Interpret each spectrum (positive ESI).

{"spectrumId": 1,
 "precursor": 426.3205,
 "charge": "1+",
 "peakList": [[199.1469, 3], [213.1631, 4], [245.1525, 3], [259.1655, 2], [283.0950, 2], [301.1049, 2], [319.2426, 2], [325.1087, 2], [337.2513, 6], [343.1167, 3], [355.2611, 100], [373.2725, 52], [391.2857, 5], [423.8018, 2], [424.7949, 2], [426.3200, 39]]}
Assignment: Neutral formula C24H40O5 ([M+NH4]+); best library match cholic acid, SMILES CC(CCC(=O)O)C1CCC2C3C(O)CC4CC(O)CCC4(C)C3CC(O)C12C. Compound class: Steroids and steroid derivatives. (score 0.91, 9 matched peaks). It comes off at 0.5 min.
Peak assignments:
m/z 199.1469 C15H19+
m/z 213.1631 C16H21+
m/z 337.2513 C24H33O+ (H11NO4 lost)
m/z 355.2611 C24H35O2+ (H9NO3 lost)
m/z 373.2725 C24H37O3+ (2 H2O + NH3 lost)
m/z 391.2857 C24H39O4+ (H2O + NH3 lost)
m/z 426.3200 C24H44NO5+ precursor

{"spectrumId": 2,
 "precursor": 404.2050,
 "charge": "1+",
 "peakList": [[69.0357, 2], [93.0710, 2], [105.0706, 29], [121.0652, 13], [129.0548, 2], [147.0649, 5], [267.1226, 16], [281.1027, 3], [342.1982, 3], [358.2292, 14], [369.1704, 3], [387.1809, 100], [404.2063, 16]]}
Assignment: C22H30NO6+; most likely C22H26O6 as [M+NH4]+. No structure assigned. It comes off at 0.5 min.
Candidates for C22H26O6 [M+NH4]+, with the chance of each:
Cc1ccc(C2OC3COC(c4ccc(C)cc4)OC3C(C(O)CO)O2)cc1 (0.47)
Cc1cccc(C2OC3COC(c4cccc(C)c4)OC3C(C(O)CO)O2)c1 (0.06)
Cc1ccccc1C1OC2COC(c3ccccc3C)OC2C(C(O)CO)O1 (0.05)
Cc1ccc(C2OCC(C3OC(c4ccc(C)cc4)OC3C(O)CO)O2)cc1 (0.04)
something else (0.38)
Peak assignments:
m/z 105.0706 C8H9+
m/z 121.0652 C8H9O+
m/z 147.0649 C6H11O4+
m/z 267.1226 C14H19O5+
m/z 387.1809 C22H27O6+ (NH3 lost)
m/z 404.2063 C22H30NO6+ precursor

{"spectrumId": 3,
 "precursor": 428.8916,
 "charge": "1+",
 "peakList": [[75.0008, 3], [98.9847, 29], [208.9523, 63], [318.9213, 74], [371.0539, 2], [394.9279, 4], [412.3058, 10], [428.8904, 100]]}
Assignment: Ion formula C9H16Cl6O4P+; adduct and structure open. Likely class: Organic phosphoric acids and derivatives. It comes off at 0.7 min.
Peak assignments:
m/z 208.9523 C3H8Cl2O4P+
m/z 428.8904 C9H16Cl6O4P+ precursor

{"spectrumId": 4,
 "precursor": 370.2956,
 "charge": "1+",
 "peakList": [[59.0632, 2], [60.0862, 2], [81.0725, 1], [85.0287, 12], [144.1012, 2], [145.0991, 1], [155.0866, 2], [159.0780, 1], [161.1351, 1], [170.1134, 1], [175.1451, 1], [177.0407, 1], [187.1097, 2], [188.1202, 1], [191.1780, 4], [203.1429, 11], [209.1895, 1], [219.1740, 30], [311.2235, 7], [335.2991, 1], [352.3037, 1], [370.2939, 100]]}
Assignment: Fragments are those of a acylcarnitine. Mass fits CAR 14:1, C21H39NO4, as [M+H]+. It comes off at 0.8 min.
Peak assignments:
m/z 85.0287 C4H5O2+
m/z 144.1012 C7H14NO2+
m/z 203.1429 C14H19O+
m/z 209.1895 C14H25O+
m/z 370.2939 C21H40NO4+ precursor

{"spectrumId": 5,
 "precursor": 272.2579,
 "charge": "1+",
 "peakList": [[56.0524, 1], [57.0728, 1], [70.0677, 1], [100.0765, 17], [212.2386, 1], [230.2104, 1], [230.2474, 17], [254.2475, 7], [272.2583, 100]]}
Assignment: Ion formula C16H34NO2+; adduct and structure open. It comes off at 0.9 min.
Peak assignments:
m/z 100.0765 C5H10NO+
m/z 230.2104 C13H28NO2+ (C3H6 lost)
m/z 230.2474 C14H32NO+ (C2H2O lost)
m/z 254.2475 C16H32NO+ (H2O lost)
m/z 272.2583 C16H34NO2+ precursor

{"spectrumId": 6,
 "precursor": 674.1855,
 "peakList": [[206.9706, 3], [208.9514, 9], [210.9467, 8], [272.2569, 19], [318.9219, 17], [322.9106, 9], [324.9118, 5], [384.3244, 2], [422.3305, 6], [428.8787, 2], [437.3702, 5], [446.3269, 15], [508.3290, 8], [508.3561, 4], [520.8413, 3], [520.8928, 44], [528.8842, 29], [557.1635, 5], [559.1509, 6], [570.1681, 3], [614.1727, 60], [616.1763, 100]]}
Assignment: Unknown. It comes off at 1.0 min.

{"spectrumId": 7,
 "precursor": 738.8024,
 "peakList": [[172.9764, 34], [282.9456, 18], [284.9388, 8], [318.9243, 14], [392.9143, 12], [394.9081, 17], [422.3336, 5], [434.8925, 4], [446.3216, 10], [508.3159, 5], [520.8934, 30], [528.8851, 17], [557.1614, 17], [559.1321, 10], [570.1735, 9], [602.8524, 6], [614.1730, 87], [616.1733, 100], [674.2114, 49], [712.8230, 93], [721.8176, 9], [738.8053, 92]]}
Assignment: No confident match or formula. It comes off at 1.0 min.

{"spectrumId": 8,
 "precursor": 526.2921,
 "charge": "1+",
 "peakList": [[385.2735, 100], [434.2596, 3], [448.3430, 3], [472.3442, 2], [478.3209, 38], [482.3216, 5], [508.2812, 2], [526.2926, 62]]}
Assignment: [M+H]+ of LPE 22:6, C27H44NO7P (rule-based lipid annotation). The chain is known only by its carbons and double bonds. It comes off at 1.2 min.
Peak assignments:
m/z 385.2735 C25H37O3+
m/z 526.2926 C27H45NO7P+ precursor

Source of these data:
Sample origin: Rattus norvegicus
Preparation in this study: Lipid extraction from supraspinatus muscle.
Material: supraspinatus muscle
Health: rotator cuff tear
Setting: right shoulder
Time: 60 days after surgery
Study: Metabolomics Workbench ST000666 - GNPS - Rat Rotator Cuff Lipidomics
Keywords: Metabolomics Workbench, ST000666, MS analysis
